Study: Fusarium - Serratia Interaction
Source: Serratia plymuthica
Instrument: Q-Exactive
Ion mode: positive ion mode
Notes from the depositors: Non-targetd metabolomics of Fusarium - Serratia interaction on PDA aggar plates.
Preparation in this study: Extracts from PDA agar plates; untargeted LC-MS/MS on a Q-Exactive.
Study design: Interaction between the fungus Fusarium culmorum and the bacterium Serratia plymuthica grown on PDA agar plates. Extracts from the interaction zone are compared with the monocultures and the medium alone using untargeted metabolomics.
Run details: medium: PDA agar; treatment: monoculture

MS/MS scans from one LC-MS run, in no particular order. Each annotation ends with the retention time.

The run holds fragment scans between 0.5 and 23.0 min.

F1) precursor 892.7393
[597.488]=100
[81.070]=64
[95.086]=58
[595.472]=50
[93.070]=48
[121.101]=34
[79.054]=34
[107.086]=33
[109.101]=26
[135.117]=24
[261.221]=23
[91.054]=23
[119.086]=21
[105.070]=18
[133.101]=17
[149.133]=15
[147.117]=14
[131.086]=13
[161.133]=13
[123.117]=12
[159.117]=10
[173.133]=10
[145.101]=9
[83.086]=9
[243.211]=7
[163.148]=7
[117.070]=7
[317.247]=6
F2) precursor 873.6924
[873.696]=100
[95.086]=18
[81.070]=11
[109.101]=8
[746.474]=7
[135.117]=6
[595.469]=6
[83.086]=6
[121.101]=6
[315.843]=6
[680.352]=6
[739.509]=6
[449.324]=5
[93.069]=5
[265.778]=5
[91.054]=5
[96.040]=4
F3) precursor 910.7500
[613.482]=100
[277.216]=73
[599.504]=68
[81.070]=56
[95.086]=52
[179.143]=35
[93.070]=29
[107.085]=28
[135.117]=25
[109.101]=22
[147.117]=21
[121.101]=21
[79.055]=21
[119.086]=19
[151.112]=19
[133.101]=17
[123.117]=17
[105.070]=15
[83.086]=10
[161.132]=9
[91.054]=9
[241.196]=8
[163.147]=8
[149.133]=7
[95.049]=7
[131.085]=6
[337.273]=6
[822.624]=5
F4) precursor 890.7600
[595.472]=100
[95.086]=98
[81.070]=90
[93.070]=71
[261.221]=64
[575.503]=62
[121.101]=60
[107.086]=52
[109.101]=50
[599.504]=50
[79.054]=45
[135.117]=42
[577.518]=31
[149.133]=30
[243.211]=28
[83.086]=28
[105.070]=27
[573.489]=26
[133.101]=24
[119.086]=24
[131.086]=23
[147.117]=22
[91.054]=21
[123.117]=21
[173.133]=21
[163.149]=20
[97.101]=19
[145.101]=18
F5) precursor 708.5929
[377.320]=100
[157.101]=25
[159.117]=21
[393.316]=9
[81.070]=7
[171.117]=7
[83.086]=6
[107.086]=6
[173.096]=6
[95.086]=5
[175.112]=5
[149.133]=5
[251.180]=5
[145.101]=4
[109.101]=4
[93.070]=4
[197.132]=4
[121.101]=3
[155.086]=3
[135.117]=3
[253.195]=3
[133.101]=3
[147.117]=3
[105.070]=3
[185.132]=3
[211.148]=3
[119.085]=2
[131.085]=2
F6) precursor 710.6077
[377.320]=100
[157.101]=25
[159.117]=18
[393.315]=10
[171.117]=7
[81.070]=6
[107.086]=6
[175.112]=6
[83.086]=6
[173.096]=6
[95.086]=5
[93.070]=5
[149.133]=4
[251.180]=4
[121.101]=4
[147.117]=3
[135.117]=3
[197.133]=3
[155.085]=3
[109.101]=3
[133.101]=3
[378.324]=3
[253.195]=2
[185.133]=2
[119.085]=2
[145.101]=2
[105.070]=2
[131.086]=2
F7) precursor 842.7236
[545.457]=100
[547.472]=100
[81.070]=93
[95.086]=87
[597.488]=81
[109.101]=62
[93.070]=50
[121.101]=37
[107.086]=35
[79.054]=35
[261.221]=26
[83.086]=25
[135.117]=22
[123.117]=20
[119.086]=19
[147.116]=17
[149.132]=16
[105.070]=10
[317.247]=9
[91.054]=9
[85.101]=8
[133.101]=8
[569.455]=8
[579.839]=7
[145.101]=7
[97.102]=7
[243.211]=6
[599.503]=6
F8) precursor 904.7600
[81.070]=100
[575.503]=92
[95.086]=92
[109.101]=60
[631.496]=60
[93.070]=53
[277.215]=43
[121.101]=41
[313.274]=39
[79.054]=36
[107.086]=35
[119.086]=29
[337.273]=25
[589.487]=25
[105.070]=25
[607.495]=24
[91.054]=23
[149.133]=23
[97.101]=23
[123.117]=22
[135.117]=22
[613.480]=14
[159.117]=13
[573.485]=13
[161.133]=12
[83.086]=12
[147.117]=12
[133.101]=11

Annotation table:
F1 (892.7393): [M+NH4]+ of TG 54:8, C57H94O6 (rule-based lipid annotation). It comes off at 22.1 min.
Assigned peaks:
m/z 79.054 C6H7+
m/z 81.070 C6H9+
m/z 83.086 C6H11+
m/z 91.054 C7H7+
m/z 93.070 C7H9+
m/z 95.086 C7H11+
m/z 105.070 C8H9+
m/z 107.086 C8H11+
m/z 109.101 C8H13+
m/z 117.070 C9H9+
m/z 119.086 C9H11+
m/z 121.101 C9H13+
m/z 123.117 C9H15+
m/z 131.086 C10H11+
m/z 133.101 C10H13+
m/z 135.117 C10H15+
m/z 145.101 C11H13+
m/z 147.117 C11H15+
m/z 149.133 C11H17+
m/z 159.117 C12H15+
m/z 161.133 C12H17+
m/z 163.148 C12H19+
m/z 173.133 C13H17+
m/z 243.211 C18H27+
m/z 261.221 C18H29O+
m/z 317.247 C21H33O2+
m/z 595.472 C39H63O4+
m/z 597.488 C39H65O4+
F2 (873.6924): Ion formula probably C55H94NaO6+. It comes off at 22.2 min.
Assigned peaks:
m/z 81.070 C6H9+
m/z 83.086 C6H11+
m/z 91.054 C7H7+
m/z 93.069 C7H9+
m/z 95.086 C7H11+
m/z 109.101 C8H13+
m/z 121.101 C9H13+
m/z 135.117 C10H15+
m/z 595.469 C37H64NaO4+
m/z 873.696 C55H94NaO6+ precursor
F3 (910.7500): Ion formula probably C57H100NO7+. It comes off at 22.9 min.
Assigned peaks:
m/z 79.055 C6H7+
m/z 81.070 C6H9+
m/z 83.086 C6H11+
m/z 91.054 C7H7+
m/z 93.070 C7H9+
m/z 95.049 C6H7O+
m/z 95.086 C7H11+
m/z 105.070 C8H9+
m/z 107.085 C8H11+
m/z 109.101 C8H13+
m/z 119.086 C9H11+
m/z 121.101 C9H13+
m/z 123.117 C9H15+
m/z 131.085 C10H11+
m/z 133.101 C10H13+
m/z 135.117 C10H15+
m/z 147.117 C11H15+
m/z 149.133 C11H17+
m/z 151.112 C10H15O+
m/z 161.132 C12H17+
m/z 163.147 C12H19+
m/z 179.143 C12H19O+
m/z 241.196 C18H25+
m/z 277.216 C18H29O2+
m/z 337.273 C21H37O3+
m/z 599.504 C39H67O4+
m/z 613.482 C39H65O5+
F4 (890.7600): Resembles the [M+NH4]+ spectrum of TG 55:7 (m/z 908.7702); the precursor differs by -H2O. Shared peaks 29, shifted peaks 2. Ion formula C58H100NO5+. The formula is firmer than the structure. It comes off at 22.5 min.
Assigned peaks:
m/z 79.054 C6H7+
m/z 91.054 C7H7+
m/z 93.070 C7H9+
m/z 95.086 C7H11+
m/z 97.101 C7H13+
m/z 105.070 C8H9+
m/z 107.086 C8H11+
m/z 109.101 C8H13+
m/z 119.086 C9H11+
m/z 121.101 C9H13+
m/z 123.117 C9H15+
m/z 131.086 C10H11+
m/z 133.101 C10H13+
m/z 135.117 C10H15+
m/z 145.101 C11H13+
m/z 147.117 C11H15+
m/z 149.133 C11H17+
m/z 163.149 C12H19+
m/z 173.133 C13H17+
m/z 243.211 C18H27+
m/z 261.221 C18H29O+
m/z 595.472 C39H63O4+
F5 (708.5929): Ion C46H78NO4+, likely [M+NH4]+ of C46H74O4; structure open. Likely class: Steroids and steroid derivatives. It comes off at 22.3 min.
Structure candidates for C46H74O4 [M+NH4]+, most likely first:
CCCCCC=CCC=CCCCCCCCC(=O)OC1CCC2(C)C3CCC4(C)C(C(C)C=CC(C)C(C)C)CCC4C34C=CC2(C1)OO4: 24%
Erinarol C, CCC=CCC=CCC=CCCCCCCCC(=O)OC1C=C2C3CCC(C(C)C=CC(C)C(C)C)C3(C)CCC2C2(C)CCC(O)CC12O: 4%
none of these: 72%
Assigned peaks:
m/z 81.070 C6H9+
m/z 83.086 C6H11+
m/z 95.086 C7H11+
m/z 107.086 C8H11+
m/z 145.101 C11H13+
m/z 149.133 C11H17+
m/z 157.101 C12H13+
m/z 159.117 C12H15+
m/z 171.117 C13H15+
m/z 173.096 C12H13O+
m/z 175.112 C12H15O+
m/z 251.180 C19H23+
m/z 377.320 C28H41+
m/z 393.316 C28H41O+
F6 (710.6077): Ion C46H80NO4+, likely [M+NH4]+ of C46H76O4; structure open. Likely class: Steroids and steroid derivatives. It comes off at 22.8 min.
Structure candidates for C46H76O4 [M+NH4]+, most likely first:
CCCCCC=CCC=CCCCCCCCC(=O)OC1C=C2C3CCC(C(C)C=CC(C)C(C)C)C3(C)CCC2C2(C)CCC(O)CC12O: 6%
CCCCCCCCC=CCCCCCCCC(=O)OC1CCC2(C)C3CCC4(C)C(C(C)C=CC(C)C(C)C)CCC4C34C=CC2(C1)OO4 (in silico): 6%
CCCCCCCCC=CCCCCCCCC(=O)OC1C2=C(CCC3(C)C2CCC3C(C)C=CC(C)C(C)C)C2(C)CCC(O)CC23OC13 (in silico): 4%
none of these: 84%
Assigned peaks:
m/z 81.070 C6H9+
m/z 83.086 C6H11+
m/z 93.070 C7H9+
m/z 95.086 C7H11+
m/z 107.086 C8H11+
m/z 121.101 C9H13+
m/z 149.133 C11H17+
m/z 157.101 C12H13+
m/z 159.117 C12H15+
m/z 171.117 C13H15+
m/z 173.096 C12H13O+
m/z 175.112 C12H15O+
m/z 251.180 C19H23+
m/z 377.320 C28H41+
m/z 393.315 C28H41O+
F7 (842.7236): Level 3: TG 50:5 | C53H92O6 | [M+NH4]+. It comes off at 22.2 min.
Assigned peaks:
m/z 79.054 C6H7+
m/z 81.070 C6H9+
m/z 83.086 C6H11+
m/z 85.101 C6H13+
m/z 91.054 C7H7+
m/z 93.070 C7H9+
m/z 95.086 C7H11+
m/z 97.102 C7H13+
m/z 105.070 C8H9+
m/z 107.086 C8H11+
m/z 109.101 C8H13+
m/z 119.086 C9H11+
m/z 121.101 C9H13+
m/z 123.117 C9H15+
m/z 133.101 C10H13+
m/z 135.117 C10H15+
m/z 145.101 C11H13+
m/z 147.116 C11H15+
m/z 149.132 C11H17+
m/z 243.211 C18H27+
m/z 261.221 C18H29O+
m/z 317.247 C21H33O2+
m/z 545.457 C35H61O4+
m/z 547.472 C35H63O4+
m/z 569.455 C37H61O4+
m/z 597.488 C39H65O4+
m/z 599.503 C39H67O4+
F8 (904.7600): Level 4: C55H98O8 | [M+NH4]+. It comes off at 22.7 min.
Assigned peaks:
m/z 79.054 C6H7+
m/z 81.070 C6H9+
m/z 83.086 C6H11+
m/z 91.054 C7H7+
m/z 93.070 C7H9+
m/z 95.086 C7H11+
m/z 97.101 C7H13+
m/z 105.070 C8H9+
m/z 107.086 C8H11+
m/z 109.101 C8H13+
m/z 119.086 C9H11+
m/z 121.101 C9H13+
m/z 123.117 C9H15+
m/z 133.101 C10H13+
m/z 135.117 C10H15+
m/z 147.117 C11H15+
m/z 149.133 C11H17+
m/z 159.117 C12H15+
m/z 161.133 C12H17+
m/z 277.215 C18H29O2+
m/z 313.274 C19H37O3+
m/z 337.273 C21H37O3+
m/z 573.485 C37H65O4+
m/z 575.503 C37H67O4+
m/z 607.495 C37H67O6+
m/z 631.496 C39H67O6+
